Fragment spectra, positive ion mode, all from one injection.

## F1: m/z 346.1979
187.1440, 100.0 [C9H19N2O2+]
171.1485, 62.9 [C9H19N2O+]
86.0965, 43.6 [C5H12N+]
148.0606, 42.0 [C5H10NO4+]
72.0808, 39.8 [C4H10N+]
142.1227, 26.7 [C8H16NO+]
247.1285, 26.4 [C10H19N2O5+ (loss of C5H9NO)]
301.0892, 25.0
130.0494, 15.3 [C5H8NO3+]
101.0698, 13.2 [C4H9N2O+]
140.0716, 12.7 [C7H10NO2+]
143.1172, 10.9 [C7H15N2O+]
133.0606, 10.7 [C4H9N2O3+]
199.1442, 9.4 [C10H19N2O2+]
185.1653, 9.0 [C10H21N2O+]
184.1091, 7.9
259.0802, 7.8
129.1016, 7.7 [C6H13N2O+]
-> C15H28N3O6+; most likely C15H27N3O6 as [M+H]+. No structure assigned. Estimated probability 0.90. RT = 0.5 min

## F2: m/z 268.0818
136.0756, 100.0 [C8H10NO+]
162.0551, 39.9 [C9H8NO2+]
134.0602, 27.1 [C8H8NO+]
119.0488, 22.4 [C8H7O+]
204.0653, 13.0 [C11H10NO3+ (loss of CH2O2 + H2O)]
222.0766, 9.5 [C11H12NO4+ (loss of CH2O2)]
137.0788, 7.8
91.0539, 7.4 [C7H7+]
144.0442, 5.6 [C9H6NO+]
135.0643, 4.6
163.0582, 3.6
165.0545, 3.4
123.0438, 3.3
-> C12H14NO6+; most likely C12H13NO6 as [M+H]+. No structure assigned. Likely class: Carboxylic acids and derivatives. Estimated probability 0.98. RT = 1.1 min.
Structure candidates for C12H13NO6 [M+H]+, most likely first: 0.16 O=C(O)CC(=O)NC(Cc1ccc(O)cc1)C(=O)O (in silico); 0.84 not listed

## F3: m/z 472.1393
179.0482, 100.0
123.0444, 92.4 [C7H7O2+]
162.0223, 72.8 [C5H8NO3S+]
165.0552, 45.4 [C9H9O3+]
308.0923, 40.0
233.0596, 34.4
166.0861, 27.8 [C9H12NO2+]
188.0700, 22.2 [C11H10NO2+]
281.1116, 19.4
201.1223, 19.2 [C9H17N2O3+]
116.0715, 18.3 [C5H10NO2+]
144.0112, 17.3 [C5H6NO2S+]
76.0214, 16.5 [C2H6NS+]
267.1334, 16.1 [C13H19N2O4+]
120.0797, 15.6 [C8H10N+]
129.1024, 13.7 [C6H13N2O+]
245.0585, 13.3
130.0496, 13.1 [C5H8NO3+]
-> C19H26N3O9S+; most likely C19H25N3O9S as [M+H]+. No structure assigned. Likely class: Carboxylic acids and derivatives. Estimated probability 0.98. RT = 1.0 min.
Structure candidates for C19H25N3O9S [M+H]+, most likely first: 0.16 O=C(O)CNC(=O)C(CS)NC(=O)CCC(NC(Cc1ccc(O)cc1)C(=O)O)C(=O)O; 0.07 NC(CCC(=O)NC(CSC(CC(=O)O)c1ccc(O)cc1)C(=O)NCC(=O)O)C(=O)O (in silico); 0.77 not listed

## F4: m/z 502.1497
153.0544, 100.0 [C8H9O3+]
195.0655, 71.8 [C10H11O4+]
179.0487, 56.3
308.0929, 33.6
162.0219, 30.6 [C5H8NO3S+]
233.0594, 17.8
173.1286, 17.2 [C8H17N2O2+]
201.1221, 11.8 [C9H17N2O3+]
231.1696, 9.5 [C11H23N2O3+]
190.0828, 8.7 [C6H12N3O4+]
125.0604, 8.3 [C7H9O2+]
154.0577, 7.9
130.0499, 7.8 [C5H8NO3+]
196.0692, 7.5
129.1020, 6.9 [C6H13N2O+]
232.1758, 6.4
144.0111, 5.4 [C5H6NO2S+]
133.0602, 5.2 [C4H9N2O3+]
-> C20H28N3O10S+; most likely C20H27N3O10S as [M+H]+. No structure assigned. Likely class: Carboxylic acids and derivatives. Estimated probability 0.95. RT = 1.2 min

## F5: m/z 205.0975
146.0599, 100.0 [C9H8NO+ (loss of C2H5NO)]
118.0649, 91.0 [C8H8N+ (loss of C3H5NO2)]
143.0727, 50.7
144.0804, 47.2 [C10H10N+ (loss of CH3NO2)]
132.0805, 30.5 [C9H10N+ (loss of C2H3NO2)]
142.0649, 23.6 [C10H8N+ (loss of CH5NO2)]
170.0603, 18.5 [C11H8NO+ (loss of H2O + NH3)]
130.0649, 18.0 [C9H8N+ indolylmethyl (quinolinium)]
115.0540, 17.5 [C9H7+ (loss of C2H6N2O2)]
159.0918, 16.2 [C10H11N2+ tryptophan immonium]
188.0707, 15.7 [C11H10NO2+ (loss of NH3)]
117.0584, 12.7
147.0634, 7.4
119.0680, 6.3
91.0541, 5.7 [C7H7+]
155.0604, 5.0
145.0833, 3.9
160.0766, 3.3
-> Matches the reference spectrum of Tryptophan. Formula C11H12N2O2, ion [M+H]+, structure NC(Cc1c[nH]c2ccccc12)C(=O)O. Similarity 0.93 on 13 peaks. RT = 0.9 min

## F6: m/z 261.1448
84.0444, 100.0 [C4H6NO+]
86.0963, 58.7 [C5H12N+]
132.1019, 49.9 [C6H14NO2+]
102.0548, 30.9 [C4H8NO2+]
197.1284, 30.6 [C10H17N2O2+ (loss of CH2O2 + H2O)]
243.1342, 5.7 [C11H19N2O4+ (loss of H2O)]
85.0478, 3.8
141.0656, 3.7
85.0285, 3.6
129.0653, 3.0
-> Ion formula C11H21N2O5+; adduct and structure open. Likely class: Carboxylic acids and derivatives. Estimated probability 1.00. RT = 0.7 min

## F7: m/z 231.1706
72.0808, 100.0 [C4H10N+]
86.0962, 27.8 [C5H12N+]
116.0702, 23.7 [C5H10NO2+]
132.1005, 10.7 [C6H14NO2+ (loss of C5H9NO)]
70.0653, 7.2 [C4H8N+]
73.0836, 3.9
-> Ion formula C11H23N2O3+; adduct and structure open. Likely class: Carboxylic acids and derivatives. Estimated probability 1.00. RT = 1.2 min

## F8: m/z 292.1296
188.0707, 100.0 [C11H10NO2+]
136.0758, 71.4 [C8H10NO+]
120.0804, 53.5 [C8H10N+]
146.0598, 51.9 [C9H8NO+]
144.0803, 15.5 [C10H10N+]
119.0484, 14.4 [C8H7O+]
159.0913, 13.9 [C10H11N2+]
189.0735, 11.2
170.0594, 8.3 [C11H8NO+]
91.0548, 8.3 [C7H7+]
132.0808, 8.0 [C9H10N+]
130.0656, 7.1 [C9H8N+]
84.0443, 6.7 [C4H6NO+]
205.0979, 6.1 [C11H13N2O2+ (loss of C3H5NO2)]
186.0916, 5.8 [C12H12NO+]
118.0657, 5.3 [C8H8N+]
147.0624, 4.9
103.0532, 4.6 [C8H7+]
-> Ion formula C14H18N3O4+; adduct and structure open. Likely class: Carboxylic acids and derivatives. Estimated probability 0.99. RT = 1.5 min.
Structure candidates for C14H17N3O4 [M+H]+, most likely first: 0.30 NC(CO)C(=O)NC(Cc1c[nH]c2ccccc12)C(=O)O; 0.03 Trp-Ser, NC(Cc1c[nH]c2ccccc12)C(=O)NC(CO)C(=O)O; 0.67 not listed

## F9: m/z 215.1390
116.0703, 100.0 [C5H10NO2+ (loss of C5H9NO)]
86.0960, 27.6 [C5H12N+]
72.0807, 26.6 [C4H10N+ valine immonium]
70.0654, 23.2 [C4H8N+ pyrrolinium (proline/pyrrolidine immonium)]
132.1003, 8.0
60.0453, 5.3
84.0802, 4.3 [C5H10N+]
110.0737, 3.8
-> Valylproline, C10H18N2O3, [M+H]+, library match (level 2). SMILES CC(C)C(N)C(=O)N1CCCC1C(=O)O. (Organic acids and derivatives / Carboxylic acids and derivatives). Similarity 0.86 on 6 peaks. RT = 0.6 min

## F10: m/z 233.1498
74.0602, 100.0 [C3H8NO+]
86.0966, 99.7 [C5H12N+]
132.1016, 56.3 [C6H14NO2+]
187.1436, 18.9 [C9H19N2O2+ (loss of CH2O2)]
142.1220, 13.0 [C8H16NO+ (loss of C2H5NO3)]
169.1333, 12.8 [C9H17N2O+ (loss of CH2O2 + H2O)]
84.0443, 9.2 [C4H6NO+]
120.0799, 8.8
87.1000, 7.7
85.0278, 6.6
110.0692, 5.5
124.1106, 5.0
86.0604, 4.6
75.0635, 4.5
123.0537, 3.5
-> Formula C10H20N2O4, ion [M+H]+. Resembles Threonylleucine (CC(C)CC(NC(=O)C(N)C(C)O)C(=O)O) but not peak for peak; possibly an isomer. Ambiguous: Thr-Ile (CCC(C)C(NC(=O)C(N)C(C)O)C(=O)O) fits too. Belongs to Organic acids and derivatives > Carboxylic acids and derivatives. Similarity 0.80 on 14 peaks. RT = 0.7 min

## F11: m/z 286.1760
173.0918, 100.0 [C7H13N2O3+]
116.0705, 89.1 [C5H10NO2+]
136.0755, 14.6
86.0970, 13.7
70.0650, 8.4 [C4H8N+]
174.0955, 8.1
117.0728, 7.6
143.1170, 7.5 [C7H15N2O+]
120.0803, 6.8
127.0839, 6.7
162.0555, 5.5
204.0634, 4.7
186.0237, 4.0
110.0704, 3.8
134.0622, 3.7
91.0536, 3.5
222.0786, 3.3
-> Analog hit: H-Gly-Gly-Pro-OH | NCC(=O)NCC(=O)N1CCCC1C(=O)O | [M+H]+ | delta +56.0626 | +C4H8. 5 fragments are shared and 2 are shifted. So [M+H]+ of C13H23N3O4. The scaffold is a hypothesis. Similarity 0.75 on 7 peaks. RT = 1.2 min

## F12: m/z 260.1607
86.0960, 100.0 [C5H12N+]
84.0441, 33.0 [C4H6NO+]
197.1280, 20.1 [C10H17N2O2+ (loss of CH5NO2)]
242.1502, 18.3 [C11H20N3O3+ (loss of H2O)]
132.1012, 14.6 [C6H14NO2+]
83.0611, 13.5 [C4H7N2+]
157.1343, 11.6 [C8H17N2O+]
196.1446, 10.0 [C10H18N3O+ (loss of CH2O2 + H2O)]
129.0666, 8.9 [C5H9N2O2+]
101.0704, 6.7 [C4H9N2O+]
129.1017, 6.2 [C6H13N2O+]
120.0799, 5.9 [C8H10N+]
87.0999, 5.5
147.0778, 5.5 [C5H11N2O3+]
208.0964, 5.1
143.1177, 4.8 [C7H15N2O+]
169.1341, 3.5
189.1221, 3.5
-> C11H22N3O4+; most likely C11H21N3O4 as [M+H]+. No structure assigned. Likely class: Carboxylic acids and derivatives. Estimated probability 0.96. RT = 0.6 min.
Structure candidates for C11H21N3O4 [M+H]+, most likely first: 0.13 Gln-Ile, CCC(C)C(NC(=O)C(N)CCC(N)=O)C(=O)O; 0.04 Gln-Leu, CC(C)CC(NC(=O)C(N)CCC(N)=O)C(=O)O; 0.83 not listed

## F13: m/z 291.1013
145.0315, 100.0 [C6H9O2S+]
84.0443, 32.0 [C4H6NO+]
130.0495, 14.9 [C5H8NO3+]
73.0108, 10.8 [C3H5S+]
146.0337, 5.5
131.0813, 3.8
147.0282, 3.5
-> Formula C11H18N2O5S, ion [M+H]+. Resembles Glutamyl-S-allylcysteine (C=CCSCC(NC(=O)CCC(N)C(=O)O)C(=O)O) but not peak for peak; possibly an isomer. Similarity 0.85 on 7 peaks. RT = 0.8 min

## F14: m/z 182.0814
91.0544, 100.0 [C7H7+ benzyl/tropylium]
136.0757, 84.5 [C8H10NO+ tyrosine immonium]
119.0491, 77.9 [C8H7O+ (loss of CH5NO2)]
123.0441, 68.5 [C7H7O2+ (loss of C2H5NO)]
95.0495, 43.7 [C6H7O+ (loss of C3H5NO2)]
107.0485, 21.8 [C7H7O+ hydroxybenzyl]
105.0447, 13.4
147.0424, 11.1 [C9H7O2+ (loss of H2O + NH3)]
118.0651, 10.7 [C8H8N+ (loss of CH2O2 + H2O)]
120.0546, 6.7
96.0513, 6.2
109.0639, 6.0 [C7H9O+ (loss of C2H3NO2)]
92.0577, 5.5
103.0537, 5.2 [C8H7+ (loss of CH5NO3)]
77.0391, 4.9 [C6H5+ phenyl]
124.0490, 4.8
137.0803, 4.0
117.0670, 3.8
-> Level 2: Tyrosine | C9H11NO3 | [M+H]+ | NC(Cc1ccc(O)cc1)C(=O)O. Compound class: Organic acids and derivatives > Carboxylic acids and derivatives. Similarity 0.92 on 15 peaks. RT = 0.4 min

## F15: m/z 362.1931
203.1025, 100.0 [C8H15N2O4+]
140.0705, 69.1 [C7H10NO2+]
132.1025, 29.8 [C6H14NO2+]
243.1333, 29.5 [C11H19N2O4+]
102.0552, 28.9 [C4H8NO2+]
168.0654, 27.1 [C8H10NO3+]
185.0929, 26.8 [C8H13N2O3+]
84.0443, 25.6 [C4H6NO+]
137.0591, 24.2 [C8H9O2+]
197.1292, 21.0 [C10H17N2O2+]
231.0972, 17.5 [C9H15N2O5+]
159.0766, 17.3 [C6H11N2O3+]
129.1021, 16.6 [C6H13N2O+]
101.0699, 16.4 [C4H9N2O+]
110.0704, 15.5 [C5H8N3+]
158.0796, 14.9 [C7H12NO3+]
86.0960, 12.8 [C5H12N+]
163.0386, 10.7 [C9H7O3+]
-> C15H28N3O7+; most likely C15H27N3O7 as [M+H]+. No structure assigned. Estimated probability 0.93. RT = 1.2 min.
Structure candidates for C15H27N3O7 [M+H]+, most likely first: 0.16 Thr-Glu-Leu, CC(C)CC(NC(=O)C(CCC(=O)O)NC(=O)C(N)C(C)O)C(=O)O; 0.14 Thr-Glu-Ile, CCC(C)C(NC(=O)C(CCC(=O)O)NC(=O)C(N)C(C)O)C(=O)O; 0.70 not listed

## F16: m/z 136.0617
119.0350, 100.0 [C5H3N4+ (loss of NH3)]
136.0617, 67.8 [precursor]
92.0245, 13.0 [C4H2N3+ (loss of CH4N2)]
120.0373, 7.3
109.0507, 5.6 [C4H5N4+ (loss of HCN)]
94.0398, 4.5 [C4H4N3+ (loss of CH2N2)]
-> Ion formula C5H6N5+; adduct and structure open. Estimated probability 1.00. RT = 0.3 min

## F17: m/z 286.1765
116.0703, 100.0 [C5H10NO2+]
173.0927, 93.1 [C7H13N2O3+]
136.0749, 43.3 [C8H10NO+]
86.0957, 25.4 [C5H12N+]
162.0558, 10.7
70.0650, 10.2 [C4H8N+]
129.1016, 8.8 [C6H13N2O+]
204.0648, 8.3
222.0764, 7.1
127.0845, 6.2 [C6H11N2O+]
174.0957, 5.6
120.0810, 5.4 [C8H10N+]
186.0238, 5.0
134.0591, 4.7 [C8H8NO+]
143.1150, 3.7
137.0798, 3.4
175.1229, 3.0
-> C13H24N3O4+; most likely C13H23N3O4 as [M+H]+. No structure assigned. Estimated probability 0.99. RT = 1.2 min.
Structure candidates for C13H23N3O4 [M+H]+, most likely first: 0.36 Ile-Gly-Pro, CCC(C)C(N)C(=O)NCC(=O)N1CCCC1C(=O)O; 0.18 CC(C)CC(N)C(=O)NCC(=O)N1CCCC1C(=O)O; 0.46 not listed

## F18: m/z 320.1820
116.0703, 100.0 [C5H10NO2+]
161.0925, 33.2 [C6H13N2O3+]
143.0810, 24.4 [C6H11N2O2+]
132.1015, 18.8 [C6H14NO2+]
98.0598, 12.0 [C5H8NO+]
86.0973, 10.3 [C5H12N+]
233.1513, 9.2
197.1286, 8.7 [C10H17N2O2+]
187.1447, 8.3 [C9H19N2O2+]
189.0872, 7.3 [C7H13N2O4+]
74.0599, 6.2 [C3H8NO+]
169.1319, 6.1 [C9H17N2O+]
171.0769, 5.9 [C7H11N2O3+]
117.0738, 5.1
110.0710, 5.1 [C5H8N3+]
126.0551, 5.0 [C6H8NO2+]
144.0809, 4.8 [C10H10N+]
159.0916, 4.7 [C10H11N2+]
-> C13H26N3O6+; most likely C13H25N3O6 as [M+H]+. No structure assigned. Likely class: Carboxylic acids and derivatives. Estimated probability 0.99. RT = 0.8 min.
Structure candidates for C13H25N3O6 [M+H]+, most likely first: 0.11 Ser-Thr-Ile, CCC(C)C(NC(=O)C(NC(=O)C(N)CO)C(C)O)C(=O)O; 0.10 Ser-Thr-Leu, CC(C)CC(NC(=O)C(NC(=O)C(N)CO)C(C)O)C(=O)O; 0.79 not listed

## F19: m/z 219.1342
86.0965, 100.0 [C5H12N+]
132.1017, 42.2 [C6H14NO2+ (loss of C3H5NO2)]
60.0463, 25.2
132.0440, 16.3
158.0601, 13.1
130.0659, 11.0 [C9H8N+ (loss of H11NO4)]
173.1279, 9.7 [C8H17N2O2+ (loss of CH2O2)]
157.0762, 7.1
128.1063, 5.0 [C7H14NO+ (loss of C2H5NO3)]
87.1011, 4.9
110.0728, 4.7
120.0813, 4.4 [C8H10N+ (loss of CH9NO4)]
175.0870, 3.2
-> C9H19N2O4+; most likely C9H18N2O4 as [M+H]+. No structure assigned. Estimated probability 0.99. RT = 0.6 min.
Structure candidates for C9H18N2O4 [M+H]+, most likely first: 0.30 Serylleucine, CC(C)CC(NC(=O)C(N)CO)C(=O)O; 0.06 Ser-Ile, CCC(C)C(NC(=O)C(N)CO)C(=O)O; 0.64 not listed

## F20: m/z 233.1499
86.0967, 100.0 [C5H12N+]
132.1012, 53.6 [C6H14NO2+]
74.0603, 52.5 [C3H8NO+]
142.1213, 14.6 [C8H16NO+ (loss of C2H5NO3)]
185.0715, 13.7
187.1473, 12.5
124.1114, 11.4 [C8H14N+]
157.0750, 11.2
110.0693, 9.5
84.0829, 9.0
140.0149, 8.9
129.0998, 8.8
120.0794, 8.2 [C8H10N+]
169.1320, 7.7 [C9H17N2O+ (loss of CH2O2 + H2O)]
69.0700, 7.5 [C5H9+]
136.0794, 7.5
112.0191, 6.8
158.0250, 6.6
-> C10H21N2O4+; most likely C10H20N2O4 as [M+H]+. No structure assigned. Likely class: Carboxylic acids and derivatives. Estimated probability 0.97. RT = 0.6 min.
Structure candidates for C10H20N2O4 [M+H]+, most likely first: 0.18 Thr-Ile, CCC(C)C(NC(=O)C(N)C(C)O)C(=O)O; 0.06 Threonylleucine, CC(C)CC(NC(=O)C(N)C(C)O)C(=O)O; 0.76 not listed

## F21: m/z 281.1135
120.0807, 100.0 [C8H10N+ phenylalanine immonium]
200.0703, 20.4 [C12H10NO2+ (loss of CH7NO3)]
166.0869, 16.2 [C9H12NO2+]
175.0868, 15.9 [C10H11N2O+]
182.0597, 9.8 [C12H8NO+ (loss of CH9NO4)]
172.0748, 9.1 [C11H10NO+]
103.0546, 9.0 [C8H7+]
130.0643, 8.4 [C9H8N+]
131.0489, 7.7 [C9H7O+]
121.0825, 6.9
147.0446, 6.6
91.0540, 6.5 [C7H7+ benzyl/tropylium]
149.0596, 4.7 [C9H9O2+]
88.0391, 4.6 [C3H6NO2+]
144.0798, 4.5 [C10H10N+]
107.0483, 4.3 [C7H7O+]
190.0858, 3.8 [C11H12NO2+ (loss of C2H5NO3)]
157.0647, 3.5 [C11H9O+]
-> C13H16N2O5, seen as [M+H]+. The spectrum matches Asp-Phe, O=C(O)CC(N)C(O)=NC(Cc1ccccc1)C(=O)O (MSI level 2). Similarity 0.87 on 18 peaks. RT = 1.2 min

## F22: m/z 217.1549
116.0706, 100.0 [C5H10NO2+]
86.0968, 49.6 [C5H12N+]
72.0806, 48.2 [C4H10N+]
70.0660, 29.2 [C4H8N+]
132.1028, 10.2 [C6H14NO2+ (loss of C4H7NO)]
60.0450, 5.0 [C2H6NO+]
117.0749, 4.7
84.0805, 4.4 [C5H10N+]
110.0727, 4.3
69.0706, 4.0
72.0566, 3.3
-> C10H21N2O3+; most likely C10H20N2O3 as [M+H]+. No structure assigned. Likely class: Carboxylic acids and derivatives. Estimated probability 0.96. RT = 0.5 min

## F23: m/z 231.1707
72.0809, 100.0 [C4H10N+]
86.0965, 27.1 [C5H12N+]
116.0701, 19.8 [C5H10NO2+]
132.1016, 12.0 [C6H14NO2+ (loss of C5H9NO)]
70.0650, 5.4 [C4H8N+]
73.0840, 3.4
-> Ion formula C11H23N2O3+; adduct and structure open. Likely class: Carboxylic acids and derivatives. Estimated probability 1.00. RT = 1.2 min

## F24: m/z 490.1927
120.0806, 100.0 [C8H10N+]
166.0865, 98.8 [C9H12NO2+]
167.0890, 10.7
121.0837, 9.2
149.0598, 7.3 [C9H9O2+]
131.0492, 4.0
-> Ion formula C21H32NO12+; adduct and structure open. Estimated probability 0.99. RT = 0.5 min

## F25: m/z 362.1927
203.1032, 100.0 [C8H15N2O4+]
140.0700, 65.0 [C7H10NO2+]
137.0585, 58.0 [C8H9O2+]
197.1281, 34.5 [C10H17N2O2+]
132.1029, 31.1 [C6H14NO2+]
243.1366, 30.0
185.0914, 25.1 [C8H13N2O3+]
168.0655, 20.5 [C8H10NO3+]
129.1014, 20.1 [C6H13N2O+]
158.0813, 19.4 [C7H12NO3+]
102.0545, 14.0 [C4H8NO2+]
84.0445, 13.4 [C4H6NO+]
163.0396, 12.8 [C9H7O3+]
231.0982, 12.7 [C9H15N2O5+]
204.1051, 11.4
159.0780, 11.1
141.0704, 10.5
110.0719, 8.0 [C5H8N3+]
-> C15H28N3O7+; most likely C15H27N3O7 as [M+H]+. No structure assigned. Estimated probability 0.93. RT = 1.2 min.
Structure candidates for C15H27N3O7 [M+H]+, most likely first: 0.16 Thr-Glu-Leu, CC(C)CC(NC(=O)C(CCC(=O)O)NC(=O)C(N)C(C)O)C(=O)O; 0.14 Thr-Glu-Ile, CCC(C)C(NC(=O)C(CCC(=O)O)NC(=O)C(N)C(C)O)C(=O)O; 0.70 not listed

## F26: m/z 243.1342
84.0441, 100.0 [C4H6NO+]
86.0962, 77.9 [C5H12N+]
132.1007, 35.3 [C6H14NO2+]
141.1013, 15.4 [C7H13N2O+]
155.0039, 11.7
113.1067, 11.3 [C6H13N2+]
197.1275, 10.3 [C10H17N2O2+ (loss of CH2O2)]
156.0100, 10.0
110.0232, 8.6 [C5H4NO2+]
198.0231, 6.8
84.0803, 6.3 [C5H10N+]
88.0396, 6.0 [C3H6NO2+]
156.1017, 4.7 [C8H14NO2+ (loss of C3H5NO2)]
110.0729, 4.5
129.1037, 4.0
84.0208, 3.5
87.0995, 3.4
85.0475, 3.3
-> Ion formula C11H19N2O4+; adduct and structure open. Estimated probability 1.00. RT = 0.7 min

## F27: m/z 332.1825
156.1018, 100.0 [C8H14NO2+]
183.1495, 98.7 [C10H19N2O+]
86.0965, 68.9 [C5H12N+]
197.1287, 52.5 [C10H17N2O2+]
215.1389, 39.2 [C10H19N2O3+]
70.0654, 30.5 [C4H8N+]
285.1816, 21.1
200.1033, 19.6 [C8H14N3O3+]
196.1455, 18.3
129.0658, 18.0 [C5H9N2O2+]
84.0445, 16.7 [C4H6NO+]
201.0883, 15.7
184.1520, 13.7
110.0956, 11.8 [C7H12N+]
211.1448, 10.4 [C11H19N2O2+]
102.0547, 9.7 [C4H8NO2+]
233.1510, 9.6 [C10H21N2O4+ (loss of C4H5NO2)]
157.1069, 9.5
-> C14H26N3O6+; most likely C14H25N3O6 as [M+H]+. No structure assigned. Estimated probability 0.97. RT = 0.6 min

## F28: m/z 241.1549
241.1548, 100.0 [precursor]
136.0760, 13.3 [C8H10NO+]
196.0970, 11.0 [C10H14NO3+ (loss of C2H7N)]
110.0603, 10.0 [C6H8NO+]
84.0806, 5.5 [C5H10N+]
123.0442, 4.5 [C7H7O2+]
194.1174, 4.2 [C11H16NO2+ (loss of CH5NO)]
128.1066, 4.2 [C7H14NO+]
165.0538, 3.9
119.0495, 3.5 [C8H7O+]
95.0496, 3.0 [C6H7O+]
144.1029, 2.9 [C7H14NO2+ (loss of C5H7NO)]
91.0536, 2.0 [C7H7+]
137.0797, 2.0
168.1033, 1.9 [C9H14NO2+ (loss of C3H7NO)]
98.0971, 1.7 [C6H12N+]
129.1037, 1.6 [C6H13N2O+]
197.1008, 1.4
-> Ion formula C12H21N2O3+; adduct and structure open. Estimated probability 0.98. RT = 0.5 min

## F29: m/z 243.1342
86.0963, 100.0 [C5H12N+]
84.0442, 95.6 [C4H6NO+]
132.1006, 56.9 [C6H14NO2+]
143.1153, 13.4
110.0708, 13.1
141.1017, 12.5 [C7H13N2O+]
84.0803, 11.4 [C5H10N+]
197.1281, 9.4 [C10H17N2O2+ (loss of CH2O2)]
87.0559, 9.2 [C3H7N2O+]
155.0023, 8.9
156.0125, 7.7
129.1021, 7.3 [C6H13N2O+]
120.0785, 7.2
198.0220, 6.5
113.1057, 5.7 [C6H13N2+]
88.0359, 4.9
189.1238, 4.9 [C8H17N2O3+ (loss of C3H2O)]
110.0224, 4.7 [C5H4NO2+]
-> Ion formula C11H19N2O4+; adduct and structure open. Likely class: Carboxylic acids and derivatives. Estimated probability 1.00. RT = 0.7 min

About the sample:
Source given for the study: food metagenome
Mass spectrometer: maXis
Material: food
Extract: ethanol-water
Method: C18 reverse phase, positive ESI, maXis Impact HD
Project: GFOP - Food - Plate1-26;28
